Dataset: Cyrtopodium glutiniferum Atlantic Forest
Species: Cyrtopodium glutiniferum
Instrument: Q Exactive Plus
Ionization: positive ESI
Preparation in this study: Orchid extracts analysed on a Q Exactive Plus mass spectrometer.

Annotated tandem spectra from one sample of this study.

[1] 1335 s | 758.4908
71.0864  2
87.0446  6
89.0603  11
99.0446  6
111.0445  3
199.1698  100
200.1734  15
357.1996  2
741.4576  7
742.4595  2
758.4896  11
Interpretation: Likely formula C36H68O15 ([M+NH4]+, ion C36H72NO15+).
Peaks:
87.0446 C4H7O2+
89.0603 C4H9O2+
99.0446 C5H7O2+
199.1698 C12H23O2+
758.4896 precursor
Candidates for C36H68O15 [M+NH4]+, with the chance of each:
CCCCCCCCCC(=O)OCCOCCOCCOCCOCCOCCOCCOCCOCCOCCOC(=O)CCCCC(=O)O 0.43
something else 0.57

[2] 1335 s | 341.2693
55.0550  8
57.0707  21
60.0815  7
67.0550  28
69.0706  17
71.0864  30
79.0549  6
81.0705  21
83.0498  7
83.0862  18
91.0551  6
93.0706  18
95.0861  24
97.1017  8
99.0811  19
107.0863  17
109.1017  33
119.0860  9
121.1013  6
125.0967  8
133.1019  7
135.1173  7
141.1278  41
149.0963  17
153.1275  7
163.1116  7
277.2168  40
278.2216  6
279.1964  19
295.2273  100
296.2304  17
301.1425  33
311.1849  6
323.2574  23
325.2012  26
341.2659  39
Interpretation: Likely formula C20H36O4 ([M+H]+, ion C20H37O4+).
Peaks:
55.0550 C4H7+
57.0707 C4H9+
67.0550 C5H7+
69.0706 C5H9+
71.0864 C5H11+
79.0549 C6H7+
81.0705 C6H9+
83.0498 C5H7O+
83.0862 C6H11+
91.0551 C7H7+
93.0706 C7H9+
95.0861 C7H11+
97.1017 C7H13+
99.0811 C6H11O+
107.0863 C8H11+
109.1017 C8H13+
119.0860 C9H11+
121.1013 C9H13+
125.0967 C8H13O+
133.1019 C10H13+
135.1173 C10H15+
141.1278 C9H17O+
149.0963 C10H13O+
153.1275 C10H17O+
163.1116 C11H15O+
277.2168 C18H29O2+
279.1964 C17H27O3+
295.2273 C18H31O3+

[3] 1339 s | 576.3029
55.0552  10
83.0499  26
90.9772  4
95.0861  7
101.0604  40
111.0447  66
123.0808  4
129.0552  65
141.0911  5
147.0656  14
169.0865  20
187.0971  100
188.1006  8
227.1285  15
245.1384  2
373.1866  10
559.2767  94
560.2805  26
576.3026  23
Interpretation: Likely formula C27H42O12 ([M+NH4]+, ion C27H46NO12+).
Peaks:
55.0552 C4H7+
83.0499 C5H7O+
95.0861 C7H11+
101.0604 C5H9O2+
111.0447 C6H7O2+
123.0808 C8H11O+
129.0552 C6H9O3+
141.0911 C8H13O2+
147.0656 C6H11O4+
169.0865 C9H13O3+
187.0971 C9H15O4+
227.1285 C12H19O4+
373.1866 C18H29O8+
559.2767 C27H43O12+
576.3026 precursor

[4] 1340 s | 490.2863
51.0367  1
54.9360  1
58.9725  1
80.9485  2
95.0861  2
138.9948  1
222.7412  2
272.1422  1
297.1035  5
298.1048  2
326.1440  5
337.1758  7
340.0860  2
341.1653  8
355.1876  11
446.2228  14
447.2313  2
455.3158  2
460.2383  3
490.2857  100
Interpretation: Unassigned.

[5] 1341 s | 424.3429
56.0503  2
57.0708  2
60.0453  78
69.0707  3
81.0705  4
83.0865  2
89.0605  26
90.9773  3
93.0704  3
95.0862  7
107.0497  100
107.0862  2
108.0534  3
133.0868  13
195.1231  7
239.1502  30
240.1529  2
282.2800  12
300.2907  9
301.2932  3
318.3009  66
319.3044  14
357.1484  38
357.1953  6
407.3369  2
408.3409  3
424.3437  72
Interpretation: Ion formula C25H46NO4+; adduct and structure open.
Peaks:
60.0453 C2H6NO+
95.0862 C7H11+
107.0497 C7H7O+
282.2800 C18H36NO+
300.2907 C18H38NO2+
424.3437 precursor

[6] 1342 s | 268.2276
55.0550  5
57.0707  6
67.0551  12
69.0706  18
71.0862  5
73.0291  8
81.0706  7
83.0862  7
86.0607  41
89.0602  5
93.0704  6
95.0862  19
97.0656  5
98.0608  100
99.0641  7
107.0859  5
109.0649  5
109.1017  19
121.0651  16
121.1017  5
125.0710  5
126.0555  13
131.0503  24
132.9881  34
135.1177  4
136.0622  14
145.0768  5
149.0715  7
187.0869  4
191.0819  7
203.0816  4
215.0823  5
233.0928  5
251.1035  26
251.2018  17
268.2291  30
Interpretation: Ion formula C16H30NO2+; adduct and structure open.
Peaks:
55.0550 C4H7+
57.0707 C4H9+
67.0551 C5H7+
69.0706 C5H9+
71.0862 C5H11+
73.0291 C3H5O2+
81.0706 C6H9+
83.0862 C6H11+
86.0607 C4H8NO+
93.0704 C7H9+
95.0862 C7H11+
97.0656 C6H9O+
98.0608 C5H8NO+
107.0859 C8H11+
109.0649 C7H9O+
109.1017 C8H13+
121.0651 C8H9O+
121.1017 C9H13+
126.0555 C6H8NO2+
135.1177 C10H15+
251.2018 C16H27O2+
268.2291 precursor

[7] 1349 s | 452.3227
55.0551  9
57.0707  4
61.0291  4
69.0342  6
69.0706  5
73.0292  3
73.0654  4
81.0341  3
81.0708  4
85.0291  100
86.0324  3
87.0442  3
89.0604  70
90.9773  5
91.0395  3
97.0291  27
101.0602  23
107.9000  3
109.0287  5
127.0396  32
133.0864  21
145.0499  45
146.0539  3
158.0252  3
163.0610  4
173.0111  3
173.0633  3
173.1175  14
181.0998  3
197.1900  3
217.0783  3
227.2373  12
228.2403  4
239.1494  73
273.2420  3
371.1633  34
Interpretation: Likely formula C22H42O8 ([M+NH4]+, ion C22H46NO8+).
Peaks:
55.0551 C4H7+
57.0707 C4H9+
61.0291 C2H5O2+
69.0342 C4H5O+
69.0706 C5H9+
85.0291 C4H5O2+
89.0604 C4H9O2+
97.0291 C5H5O2+
101.0602 C5H9O2+
109.0287 C6H5O2+
127.0396 C6H7O3+
133.0864 C6H13O3+
145.0499 C6H9O4+
173.1175 C9H17O3+
227.2373 C15H31O+
239.1494 C10H23O6+
Candidates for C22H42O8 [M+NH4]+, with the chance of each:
CCCCCCCCCCCCCCC(OC1OC(CO)C(O)C(O)C1O)C(=O)O (in silico) 0.12
something else 0.88

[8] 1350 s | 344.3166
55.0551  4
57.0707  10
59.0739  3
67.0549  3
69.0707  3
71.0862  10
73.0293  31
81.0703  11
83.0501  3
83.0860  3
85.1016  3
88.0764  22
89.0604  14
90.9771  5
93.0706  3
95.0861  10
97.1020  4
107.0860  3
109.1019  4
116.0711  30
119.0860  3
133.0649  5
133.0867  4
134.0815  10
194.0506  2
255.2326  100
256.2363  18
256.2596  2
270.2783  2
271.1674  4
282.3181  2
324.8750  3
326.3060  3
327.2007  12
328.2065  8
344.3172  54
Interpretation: Ion formula C20H42NO3+; adduct and structure open.
Peaks:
57.0707 C4H9+
71.0862 C5H11+
73.0293 C3H5O2+
81.0703 C6H9+
88.0764 C4H10NO+
95.0861 C7H11+
97.1020 C7H13+
109.1019 C8H13+
116.0711 C5H10NO2+
134.0815 C5H12NO3+
255.2326 C16H31O2+
344.3172 precursor

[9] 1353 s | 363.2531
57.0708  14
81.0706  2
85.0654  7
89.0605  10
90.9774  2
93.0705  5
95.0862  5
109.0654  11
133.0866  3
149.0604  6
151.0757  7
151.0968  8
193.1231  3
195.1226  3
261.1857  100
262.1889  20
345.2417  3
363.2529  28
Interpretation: Ion formula C22H35O4+; adduct and structure open.
Peaks:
57.0708 C4H9+
85.0654 C5H9O+
93.0705 C7H9+
95.0862 C7H11+
109.0654 C7H9O+
149.0604 C9H9O2+
151.0757 C9H11O2+
151.0968 C6H15O4+
261.1857 C17H25O2+
363.2529 precursor

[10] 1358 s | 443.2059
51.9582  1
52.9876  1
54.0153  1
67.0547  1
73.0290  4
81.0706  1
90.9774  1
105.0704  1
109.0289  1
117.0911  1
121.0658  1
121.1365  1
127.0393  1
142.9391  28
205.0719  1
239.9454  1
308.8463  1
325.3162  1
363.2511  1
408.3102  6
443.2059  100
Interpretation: Not annotated.

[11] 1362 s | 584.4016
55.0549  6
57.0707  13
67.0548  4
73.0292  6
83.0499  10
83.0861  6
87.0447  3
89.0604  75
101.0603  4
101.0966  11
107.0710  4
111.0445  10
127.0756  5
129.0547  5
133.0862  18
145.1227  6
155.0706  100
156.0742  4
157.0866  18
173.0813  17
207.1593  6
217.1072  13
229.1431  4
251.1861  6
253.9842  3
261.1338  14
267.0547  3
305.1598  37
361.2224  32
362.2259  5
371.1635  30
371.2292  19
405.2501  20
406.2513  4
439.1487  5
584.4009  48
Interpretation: Likely formula C28H54O11 ([M+NH4]+, ion C28H58NO11+).
Peaks:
55.0549 C4H7+
57.0707 C4H9+
73.0292 C3H5O2+
83.0499 C5H7O+
83.0861 C6H11+
89.0604 C4H9O2+
101.0603 C5H9O2+
101.0966 C6H13O+
111.0445 C6H7O2+
127.0756 C7H11O2+
129.0547 C6H9O3+
133.0862 C6H13O3+
145.1227 C8H17O2+
155.0706 C8H11O3+
157.0866 C8H13O3+
173.0813 C8H13O4+
207.1593 C10H23O4+
217.1072 C10H17O5+
251.1861 C12H27O5+
261.1338 C12H21O6+
371.2292 C16H35O9+
584.4009 precursor
Candidates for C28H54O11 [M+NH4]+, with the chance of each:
CCCCOCCOCCOCCOCCOC(=O)CCCCC(=O)OCCOCCOCCOCCCC (in silico) 0.17
something else 0.83

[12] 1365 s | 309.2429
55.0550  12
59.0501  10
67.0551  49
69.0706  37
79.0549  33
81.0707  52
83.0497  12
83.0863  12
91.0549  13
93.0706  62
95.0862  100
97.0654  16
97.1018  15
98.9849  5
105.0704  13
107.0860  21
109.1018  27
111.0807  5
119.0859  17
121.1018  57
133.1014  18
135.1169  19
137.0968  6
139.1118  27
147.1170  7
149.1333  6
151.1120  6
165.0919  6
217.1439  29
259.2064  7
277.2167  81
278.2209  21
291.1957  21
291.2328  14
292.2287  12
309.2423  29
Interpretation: Ion formula C19H33O3+; adduct and structure open. Class: Fatty Acyls.
Peaks:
55.0550 C4H7+
59.0501 C3H7O+
67.0551 C5H7+
69.0706 C5H9+
79.0549 C6H7+
81.0707 C6H9+
83.0497 C5H7O+
83.0863 C6H11+
91.0549 C7H7+
93.0706 C7H9+
95.0862 C7H11+
97.0654 C6H9O+
97.1018 C7H13+
105.0704 C8H9+
107.0860 C8H11+
109.1018 C8H13+
111.0807 C7H11O+
119.0859 C9H11+
121.1018 C9H13+
133.1014 C10H13+
135.1169 C10H15+
137.0968 C9H13O+
139.1118 C9H15O+
147.1170 C11H15+
149.1333 C11H17+
151.1120 C10H15O+
165.0919 C10H13O2+
259.2064 C18H27O+
277.2167 C18H29O2+
291.2328 C19H31O2+
309.2423 precursor

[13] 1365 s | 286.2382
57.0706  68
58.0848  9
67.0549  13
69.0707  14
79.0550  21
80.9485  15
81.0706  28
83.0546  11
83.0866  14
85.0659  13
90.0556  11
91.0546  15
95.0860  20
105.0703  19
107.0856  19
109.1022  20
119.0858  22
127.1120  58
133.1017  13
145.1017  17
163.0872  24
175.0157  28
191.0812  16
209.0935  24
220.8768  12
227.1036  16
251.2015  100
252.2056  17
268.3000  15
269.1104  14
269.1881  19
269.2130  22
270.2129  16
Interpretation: Ion formula C16H32NO3+; adduct and structure open.
Peaks:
57.0706 C4H9+
67.0549 C5H7+
69.0707 C5H9+
79.0550 C6H7+
81.0706 C6H9+
83.0866 C6H11+
85.0659 C5H9O+
90.0556 C3H8NO2+
91.0546 C7H7+
95.0860 C7H11+
105.0703 C8H9+
107.0856 C8H11+
109.1022 C8H13+
119.0858 C9H11+
127.1120 C8H15O+
133.1017 C10H13+
145.1017 C11H13+
251.2015 C16H27O2+
269.2130 C16H29O3+

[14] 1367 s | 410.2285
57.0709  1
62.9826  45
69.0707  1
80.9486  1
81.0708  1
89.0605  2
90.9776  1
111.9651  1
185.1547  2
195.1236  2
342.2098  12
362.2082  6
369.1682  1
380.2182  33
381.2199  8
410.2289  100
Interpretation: Unassigned.

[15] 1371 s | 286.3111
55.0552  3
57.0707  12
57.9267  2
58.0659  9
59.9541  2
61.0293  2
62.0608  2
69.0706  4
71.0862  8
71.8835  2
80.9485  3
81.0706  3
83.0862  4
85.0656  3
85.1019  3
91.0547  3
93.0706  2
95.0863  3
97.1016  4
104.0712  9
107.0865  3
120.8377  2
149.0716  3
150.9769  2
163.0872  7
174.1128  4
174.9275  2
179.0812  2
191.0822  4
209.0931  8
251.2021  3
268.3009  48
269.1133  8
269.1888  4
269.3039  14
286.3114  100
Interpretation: Likely formula C18H39NO ([M+H]+, ion C18H40NO+).
Peaks:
55.0552 C4H7+
57.0707 C4H9+
58.0659 C3H8N+
69.0706 C5H9+
71.0862 C5H11+
81.0706 C6H9+
83.0862 C6H11+
85.0656 C5H9O+
85.1019 C6H13+
95.0863 C7H11+
97.1016 C7H13+
268.3009 C18H38N+
286.3114 precursor

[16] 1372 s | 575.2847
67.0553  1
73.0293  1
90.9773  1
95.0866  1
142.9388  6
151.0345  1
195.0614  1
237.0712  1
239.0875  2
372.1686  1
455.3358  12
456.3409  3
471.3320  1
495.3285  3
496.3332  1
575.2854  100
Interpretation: No annotation.

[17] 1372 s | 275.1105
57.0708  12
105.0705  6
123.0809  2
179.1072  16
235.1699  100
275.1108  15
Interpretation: No confident match or formula.

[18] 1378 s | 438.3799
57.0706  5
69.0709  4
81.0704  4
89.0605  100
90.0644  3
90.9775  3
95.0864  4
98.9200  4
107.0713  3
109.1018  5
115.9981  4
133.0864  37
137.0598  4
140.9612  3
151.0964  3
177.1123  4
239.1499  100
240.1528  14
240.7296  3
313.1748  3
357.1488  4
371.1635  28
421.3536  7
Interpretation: Likely formula C23H48O6 ([M+NH4]+, ion C23H52NO6+). Class: Organooxygen compounds.
Peaks:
57.0706 C4H9+
95.0864 C7H11+
109.1018 C8H13+
137.0598 C8H9O2+
239.1499 C10H23O6+
421.3536 C23H49O6+
Candidates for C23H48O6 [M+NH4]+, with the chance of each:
2-[2-[2-[2-(2-tridecoxyethoxy)ethoxy]ethoxy]ethoxy]ethanol, CCCCCCCCCCCCCOCCOCCOCCOCCOCCO 0.30
something else 0.70
